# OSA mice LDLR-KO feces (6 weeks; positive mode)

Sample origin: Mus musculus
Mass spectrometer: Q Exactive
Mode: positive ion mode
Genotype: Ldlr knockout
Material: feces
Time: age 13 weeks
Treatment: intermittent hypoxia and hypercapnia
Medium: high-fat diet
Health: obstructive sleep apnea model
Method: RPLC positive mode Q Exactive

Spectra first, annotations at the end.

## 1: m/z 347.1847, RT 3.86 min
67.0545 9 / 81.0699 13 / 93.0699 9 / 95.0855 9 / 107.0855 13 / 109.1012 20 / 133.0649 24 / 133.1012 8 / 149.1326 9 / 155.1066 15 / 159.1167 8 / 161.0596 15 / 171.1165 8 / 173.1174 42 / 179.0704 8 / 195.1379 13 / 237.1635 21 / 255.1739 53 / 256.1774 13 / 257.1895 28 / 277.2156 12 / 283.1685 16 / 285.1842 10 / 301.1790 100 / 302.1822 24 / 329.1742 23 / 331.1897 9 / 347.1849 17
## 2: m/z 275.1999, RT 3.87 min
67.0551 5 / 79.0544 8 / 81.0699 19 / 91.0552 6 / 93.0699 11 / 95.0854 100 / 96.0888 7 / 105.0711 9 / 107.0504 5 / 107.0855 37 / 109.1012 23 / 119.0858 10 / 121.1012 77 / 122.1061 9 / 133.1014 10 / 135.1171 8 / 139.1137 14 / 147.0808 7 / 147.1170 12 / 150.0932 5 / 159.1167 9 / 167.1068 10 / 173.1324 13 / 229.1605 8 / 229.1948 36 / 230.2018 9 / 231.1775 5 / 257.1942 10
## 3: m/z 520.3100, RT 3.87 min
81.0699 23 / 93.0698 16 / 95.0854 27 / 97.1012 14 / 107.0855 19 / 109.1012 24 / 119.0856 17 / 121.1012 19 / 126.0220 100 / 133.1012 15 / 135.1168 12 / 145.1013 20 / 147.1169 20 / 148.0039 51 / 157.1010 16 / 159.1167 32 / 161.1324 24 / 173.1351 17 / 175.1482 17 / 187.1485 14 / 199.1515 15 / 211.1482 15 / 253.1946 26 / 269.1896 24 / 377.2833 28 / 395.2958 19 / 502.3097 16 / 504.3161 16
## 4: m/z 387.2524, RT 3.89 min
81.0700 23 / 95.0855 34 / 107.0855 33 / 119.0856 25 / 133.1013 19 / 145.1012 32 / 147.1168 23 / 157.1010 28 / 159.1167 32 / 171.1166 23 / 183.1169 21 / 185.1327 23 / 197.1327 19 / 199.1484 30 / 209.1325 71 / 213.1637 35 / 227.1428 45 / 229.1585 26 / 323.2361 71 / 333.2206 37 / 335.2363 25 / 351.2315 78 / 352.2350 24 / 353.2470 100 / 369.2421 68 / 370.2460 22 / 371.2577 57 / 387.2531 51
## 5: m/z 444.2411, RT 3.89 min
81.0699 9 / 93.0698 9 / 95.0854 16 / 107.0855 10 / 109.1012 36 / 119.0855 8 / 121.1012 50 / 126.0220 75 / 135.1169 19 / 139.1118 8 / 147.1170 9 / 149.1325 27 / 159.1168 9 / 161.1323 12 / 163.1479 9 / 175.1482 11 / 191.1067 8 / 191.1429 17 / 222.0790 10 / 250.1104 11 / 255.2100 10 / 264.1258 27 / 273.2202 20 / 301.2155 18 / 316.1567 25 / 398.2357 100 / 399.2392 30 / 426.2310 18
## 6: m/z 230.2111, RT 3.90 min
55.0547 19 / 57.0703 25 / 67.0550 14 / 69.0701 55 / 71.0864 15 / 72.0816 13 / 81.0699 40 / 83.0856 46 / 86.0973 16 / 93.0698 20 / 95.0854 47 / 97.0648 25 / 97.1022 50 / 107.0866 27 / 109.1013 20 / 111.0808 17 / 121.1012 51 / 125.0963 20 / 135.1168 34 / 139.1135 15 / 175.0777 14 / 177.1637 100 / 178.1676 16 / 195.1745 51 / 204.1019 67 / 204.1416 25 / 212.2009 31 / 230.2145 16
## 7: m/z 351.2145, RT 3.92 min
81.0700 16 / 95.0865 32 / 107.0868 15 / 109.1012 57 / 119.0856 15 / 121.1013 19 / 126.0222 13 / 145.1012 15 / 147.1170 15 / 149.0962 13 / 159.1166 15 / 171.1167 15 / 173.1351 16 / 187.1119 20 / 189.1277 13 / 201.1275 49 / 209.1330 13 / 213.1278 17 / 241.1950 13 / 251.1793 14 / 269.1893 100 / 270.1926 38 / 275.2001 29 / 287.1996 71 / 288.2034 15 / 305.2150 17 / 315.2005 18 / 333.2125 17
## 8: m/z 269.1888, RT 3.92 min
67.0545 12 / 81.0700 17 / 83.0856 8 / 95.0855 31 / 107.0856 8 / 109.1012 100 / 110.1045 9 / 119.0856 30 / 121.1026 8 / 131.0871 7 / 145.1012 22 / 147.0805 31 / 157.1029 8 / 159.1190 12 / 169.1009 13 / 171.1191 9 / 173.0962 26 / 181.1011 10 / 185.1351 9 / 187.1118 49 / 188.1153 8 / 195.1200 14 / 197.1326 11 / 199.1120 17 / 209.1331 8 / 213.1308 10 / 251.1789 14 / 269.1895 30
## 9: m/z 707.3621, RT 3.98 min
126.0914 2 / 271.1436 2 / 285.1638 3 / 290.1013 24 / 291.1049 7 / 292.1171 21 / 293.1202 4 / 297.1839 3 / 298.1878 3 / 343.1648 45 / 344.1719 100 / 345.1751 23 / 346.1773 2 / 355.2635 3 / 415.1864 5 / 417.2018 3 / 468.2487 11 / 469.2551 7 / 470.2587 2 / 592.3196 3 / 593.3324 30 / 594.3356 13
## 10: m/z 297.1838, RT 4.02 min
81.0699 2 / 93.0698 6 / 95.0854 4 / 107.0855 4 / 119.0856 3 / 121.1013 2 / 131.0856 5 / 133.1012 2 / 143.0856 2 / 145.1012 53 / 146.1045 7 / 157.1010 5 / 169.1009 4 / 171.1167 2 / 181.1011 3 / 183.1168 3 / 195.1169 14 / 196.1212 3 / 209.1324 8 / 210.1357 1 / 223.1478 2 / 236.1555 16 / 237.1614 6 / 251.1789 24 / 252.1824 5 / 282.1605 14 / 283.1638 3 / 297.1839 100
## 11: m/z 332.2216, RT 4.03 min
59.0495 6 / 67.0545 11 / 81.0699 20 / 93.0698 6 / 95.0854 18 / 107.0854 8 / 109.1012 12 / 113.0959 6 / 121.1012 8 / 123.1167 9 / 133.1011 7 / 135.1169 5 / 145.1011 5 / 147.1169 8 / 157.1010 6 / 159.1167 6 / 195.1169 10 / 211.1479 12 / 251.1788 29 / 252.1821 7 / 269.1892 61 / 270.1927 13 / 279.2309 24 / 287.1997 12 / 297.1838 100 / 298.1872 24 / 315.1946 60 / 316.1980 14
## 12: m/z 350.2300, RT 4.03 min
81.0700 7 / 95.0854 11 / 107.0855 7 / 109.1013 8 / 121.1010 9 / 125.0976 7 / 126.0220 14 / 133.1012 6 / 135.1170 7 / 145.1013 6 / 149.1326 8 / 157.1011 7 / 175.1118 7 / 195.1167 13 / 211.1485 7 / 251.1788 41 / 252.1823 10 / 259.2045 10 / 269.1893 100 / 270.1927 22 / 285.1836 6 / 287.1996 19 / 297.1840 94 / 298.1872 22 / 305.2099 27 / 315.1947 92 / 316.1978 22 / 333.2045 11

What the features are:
1 (347.1847): Ion C20H27O5+, likely [M+H]+ of C20H26O5; structure open.
Peak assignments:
  67.0545 C5H7+
  81.0699 C6H9+
  93.0699 C7H9+
  95.0855 C7H11+
  107.0855 C8H11+
  109.1012 C8H13+
  133.0649 C9H9O+
  133.1012 C10H13+
  149.1326 C11H17+ (C9H10O5 lost)
  155.1066 C9H15O2+ (C11H12O3 lost)
  159.1167 C12H15+ (C8H12O5 lost)
  161.0596 C10H9O2+ (C10H18O3 lost)
  171.1165 C13H15+ (C7H12O5 lost)
  173.1174 C9H17O3+ (C11H10O2 lost)
  179.0704 C10H11O3+ (C10H16O2 lost)
  195.1379 C12H19O2+ (C8H8O3 lost)
  237.1635 C18H21+ (C2H6O5 lost)
  255.1739 C18H23O+ (C2H4O4 lost)
  257.1895 C18H25O+ (C2H2O4 lost)
  283.1685 C19H23O2+ (CH2O2 + H2O lost)
  285.1842 C19H25O2+ (CH2O3 lost)
  301.1790 C19H25O3+ (CH2O2 lost)
  329.1742 C20H25O4+ (H2O lost)
  347.1849 C20H27O5+ (precursor)
2 (275.1999): Ion formula C18H27O2+; adduct and structure open.
Peak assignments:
  67.0551 C5H7+
  79.0544 C6H7+ (C12H20O2 lost)
  81.0699 C6H9+ (C12H18O2 lost)
  91.0552 C7H7+ (C11H20O2 lost)
  93.0699 C7H9+ (C11H18O2 lost)
  95.0854 C7H11+ (C11H16O2 lost)
  107.0855 C8H11+ (C10H16O2 lost)
  109.1012 C8H13+ (C10H14O2 lost)
  119.0858 C9H11+ (C9H16O2 lost)
  121.1012 C9H13+ (C9H14O2 lost)
  133.1014 C10H13+ (C8H14O2 lost)
  135.1171 C10H15+ (C8H12O2 lost)
  147.0808 C10H11O+ (C8H16O lost)
  147.1170 C11H15+ (C7H12O2 lost)
  159.1167 C12H15+ (C6H12O2 lost)
  167.1068 C10H15O2+ (C8H12 lost)
  173.1324 C13H17+ (C5H10O2 lost)
  229.1948 C17H25+ (CH2O2 lost)
3 (520.3100): Level 4: C29H46NO5S+.
Peak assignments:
  81.0699 C6H9+
  93.0698 C7H9+
  95.0854 C7H11+
  97.1012 C7H13+
  107.0855 C8H11+
  109.1012 C8H13+
  119.0856 C9H11+
  121.1012 C9H13+
  126.0220 C2H8NO3S+
  133.1012 C10H13+
  135.1168 C10H15+
  145.1013 C11H13+
  147.1169 C11H15+
  157.1010 C12H13+
  159.1167 C12H15+
  161.1324 C12H17+
  173.1351 C10H21S+
  175.1482 C13H19+
  187.1485 C14H19+
  199.1515 C12H23S+
  211.1482 C16H19+
  253.1946 C19H25+
  269.1896 C19H25O+
  377.2833 C27H37O+ (C2H9NO4S lost)
4 (387.2524): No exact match. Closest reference: 3-alpha-7-beta-12-keto, CC(CCC(=O)O)C1CCC2C3C(O)CC4CC(O)CCC4(C)C3CC(=O)C12C ([M+H-2H2O]+ 371.2581), shifted by +15.9949 (+O). 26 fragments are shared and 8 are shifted. That gives C24H35O4+. The scaffold is a hypothesis.
Peak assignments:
  95.0855 C7H11+
  107.0855 C8H11+
  119.0856 C9H11+
  133.1013 C10H13+
  145.1012 C11H13+
  147.1168 C11H15+
  157.1010 C12H13+
  159.1167 C12H15+
  171.1166 C13H15+
  183.1169 C14H15+
  185.1327 C14H17+
  197.1327 C15H17+ (C9H18O4 lost)
  199.1484 C15H19+ (C9H16O4 lost)
  209.1325 C16H17+ (C8H18O4 lost)
  213.1637 C16H21+ (C8H14O4 lost)
  227.1428 C16H19O+ (C8H16O3 lost)
  229.1585 C16H21O+ (C8H14O3 lost)
  323.2361 C23H31O+ (CH2O2 + H2O lost)
  333.2206 C24H29O+ (3 H2O lost)
  351.2315 C24H31O2+ (2 H2O lost)
  369.2421 C24H33O3+ (H2O lost)
  387.2531 C24H35O4+ (precursor)
5 (444.2411): Ion C22H38NO6S+, likely [M+H]+ of C22H37NO6S; structure open. Class: Prenol lipids.
Peak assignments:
  81.0699 C6H9+
  93.0698 C7H9+
  95.0854 C7H11+
  107.0855 C8H11+
  109.1012 C8H13+
  119.0855 C9H11+
  121.1012 C9H13+
  126.0220 C2H8NO3S+
  135.1169 C10H15+
  139.1118 C9H15O+
  147.1170 C11H15+
  149.1325 C11H17+
  159.1168 C12H15+
  161.1323 C12H17+
  163.1479 C12H19+
  175.1482 C13H19+
  191.1067 C12H15O2+
  191.1429 C13H19O+
  222.0790 C8H16NO4S+
  250.1104 C10H20NO4S+ (C12H18O2 lost)
  255.2100 C19H27+ (C3H11NO6S lost)
  264.1258 C11H22NO4S+ (C11H16O2 lost)
  273.2202 C19H29O+ (C3H9NO5S lost)
  301.2155 C20H29O2+ (C2H9NO4S lost)
  316.1567 C15H26NO4S+ (C7H12O2 lost)
  398.2357 C21H36NO4S+ (CH2O2 lost)
  426.2310 C22H36NO5S+ (H2O lost)
6 (230.2111): Ion formula C13H28NO2+; adduct and structure open.
Chance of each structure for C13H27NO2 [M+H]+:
  13-amino-tridecanoic acid, NCCCCCCCCCCCCC(=O)O (0.18)
  NC(=O)CCCCCCCCCCCCO (in silico) (0.09)
  12-aminotridecanoic acid, CC(N)CCCCCCCCCCC(=O)O (0.08)
  none of these (0.65)
Peak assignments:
  55.0547 C4H7+ (C9H21NO2 lost)
  57.0703 C4H9+ (C9H19NO2 lost)
  67.0550 C5H7+ (C8H21NO2 lost)
  69.0701 C5H9+ (C8H19NO2 lost)
  71.0864 C5H11+ (C8H17NO2 lost)
  72.0816 C4H10N+ (C9H18O2 lost)
  81.0699 C6H9+ (C7H19NO2 lost)
  83.0856 C6H11+ (C7H17NO2 lost)
  86.0973 C5H12N+ (C8H16O2 lost)
  93.0698 C7H9+ (C6H19NO2 lost)
  95.0854 C7H11+ (C6H17NO2 lost)
  97.0648 C6H9O+ (C7H19NO lost)
  97.1022 C7H13+ (C6H15NO2 lost)
  107.0866 C8H11+ (C5H17NO2 lost)
  109.1013 C8H13+ (C5H15NO2 lost)
  111.0808 C7H11O+ (C6H17NO lost)
  121.1012 C9H13+ (C4H15NO2 lost)
  125.0963 C8H13O+ (C5H15NO lost)
  135.1168 C10H15+ (C3H13NO2 lost)
  177.1637 C13H21+ (2 H2O + NH3 lost)
  195.1745 C13H23O+ (H2O + NH3 lost)
  212.2009 C13H26NO+ (H2O lost)
7 (351.2145): Ion formula C20H31O5+; adduct and structure open.
Peak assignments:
  81.0700 C6H9+
  95.0865 C7H11+
  109.1012 C8H13+
  119.0856 C9H11+
  121.1013 C9H13+
  145.1012 C11H13+
  147.1170 C11H15+
  149.0962 C10H13O+
  159.1166 C12H15+ (C8H16O5 lost)
  171.1167 C13H15+ (C7H16O5 lost)
  187.1119 C13H15O+ (C7H16O4 lost)
  189.1277 C13H17O+ (C7H14O4 lost)
  201.1275 C14H17O+ (C6H14O4 lost)
  241.1950 C18H25+ (C2H6O5 lost)
  251.1793 C19H23+ (CH8O5 lost)
  269.1893 C19H25O+ (CH6O4 lost)
  275.2001 C18H27O2+ (C2H4O3 lost)
  287.1996 C19H27O2+ (CH2O2 + H2O lost)
8 (269.1888): Ion formula C19H25O+; adduct and structure open. Co-elutes with 3, which gives this ion as a fragment: possibly formed in the source.
Peak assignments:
  67.0545 C5H7+
  81.0700 C6H9+ (C13H16O lost)
  83.0856 C6H11+ (C13H14O lost)
  95.0855 C7H11+ (C12H14O lost)
  107.0856 C8H11+ (C11H14O lost)
  109.1012 C8H13+ (C11H12O lost)
  119.0856 C9H11+ (C10H14O lost)
  145.1012 C11H13+ (C8H12O lost)
  147.0805 C10H11O+ (C9H14 lost)
  169.1009 C13H13+ (C6H12O lost)
  173.0962 C12H13O+ (C7H12 lost)
  181.1011 C14H13+ (C5H12O lost)
  187.1118 C13H15O+ (C6H10 lost)
  197.1326 C15H17+ (C4H8O lost)
  199.1120 C14H15O+ (C5H10 lost)
  209.1331 C16H17+ (C3H8O lost)
  251.1789 C19H23+ (H2O lost)
  269.1895 C19H25O+ (precursor)
9 (707.3621): Not annotated.
10 (297.1838): Ion formula C20H25O2+; adduct and structure open.
Peak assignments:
  93.0698 C7H9+
  95.0854 C7H11+
  107.0855 C8H11+ (C12H14O2 lost)
  119.0856 C9H11+ (C11H14O2 lost)
  131.0856 C10H11+ (C10H14O2 lost)
  133.1012 C10H13+ (C10H12O2 lost)
  143.0856 C11H11+ (C9H14O2 lost)
  145.1012 C11H13+ (C9H12O2 lost)
  157.1010 C12H13+ (C8H12O2 lost)
  169.1009 C13H13+ (C7H12O2 lost)
  171.1167 C13H15+ (C7H10O2 lost)
  181.1011 C14H13+ (C6H12O2 lost)
  183.1168 C14H15+ (C6H10O2 lost)
  195.1169 C15H15+ (C5H10O2 lost)
  209.1324 C16H17+ (C4H8O2 lost)
  236.1555 C18H20+•
  251.1789 C19H23+ (CH2O2 lost)
  282.1605 C19H22O2+•
  297.1839 C20H25O2+ (precursor)
11 (332.2216): Ion C20H30NO3+, likely [M+NH4]+ of C20H26O3; structure open.
Peak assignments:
  59.0495 C3H7O+
  67.0545 C5H7+
  81.0699 C6H9+
  93.0698 C7H9+
  95.0854 C7H11+
  107.0854 C8H11+
  109.1012 C8H13+
  113.0959 C7H13O+
  121.1012 C9H13+
  123.1167 C9H15+
  133.1011 C10H13+ (C10H17NO3 lost)
  135.1169 C10H15+ (C10H15NO3 lost)
  145.1011 C11H13+ (C9H17NO3 lost)
  147.1169 C11H15+ (C9H15NO3 lost)
  157.1010 C12H13+ (C8H17NO3 lost)
  159.1167 C12H15+ (C8H15NO3 lost)
  211.1479 C16H19+ (C4H11NO3 lost)
  251.1788 C19H23+ (CH7NO3 lost)
  269.1892 C19H25O+ (CH5NO2 lost)
  287.1997 C19H27O2+ (CH3NO lost)
  297.1838 C20H25O2+ (H2O + NH3 lost)
  315.1946 C20H27O3+ (NH3 lost)
12 (350.2300): Ion C20H32NO4+, likely [M+NH4]+ of C20H28O4; structure open.
Chance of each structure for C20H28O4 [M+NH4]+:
  CC(C)(O)c1ccc2c(c1)C(O)CC1C(C)(C(=O)O)CCCC21C (0.05)
  C=C1C(O)CCC2(CO)CCC34C(=O)OC(CC3C)C3CC1C2C34 (0.03)
  7beta,12alpha-Dihydroxykaurenolide, C=C1CC23CC1C(O)CC2C1(C)CCCC2(C)C(=O)OC(C21)C3O (0.03)
  none of these (0.89)
Peak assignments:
  81.0700 C6H9+
  95.0854 C7H11+
  107.0855 C8H11+
  109.1013 C8H13+
  121.1010 C9H13+
  133.1012 C10H13+
  135.1170 C10H15+
  145.1013 C11H13+
  149.1326 C11H17+
  157.1011 C12H13+ (C8H19NO4 lost)
  175.1118 C12H15O+ (C8H17NO3 lost)
  251.1788 C19H23+ (CH9NO4 lost)
  259.2045 C18H27O+ (C2H5NO3 lost)
  269.1893 C19H25O+ (CH7NO3 lost)
  285.1836 C19H25O2+ (CH7NO2 lost)
  287.1996 C19H27O2+ (CH5NO2 lost)
  297.1840 C20H25O2+ (2 H2O + NH3 lost)
  305.2099 C19H29O3+ (CH3NO lost)
  315.1947 C20H27O3+ (H2O + NH3 lost)
  333.2045 C20H29O4+ (NH3 lost)
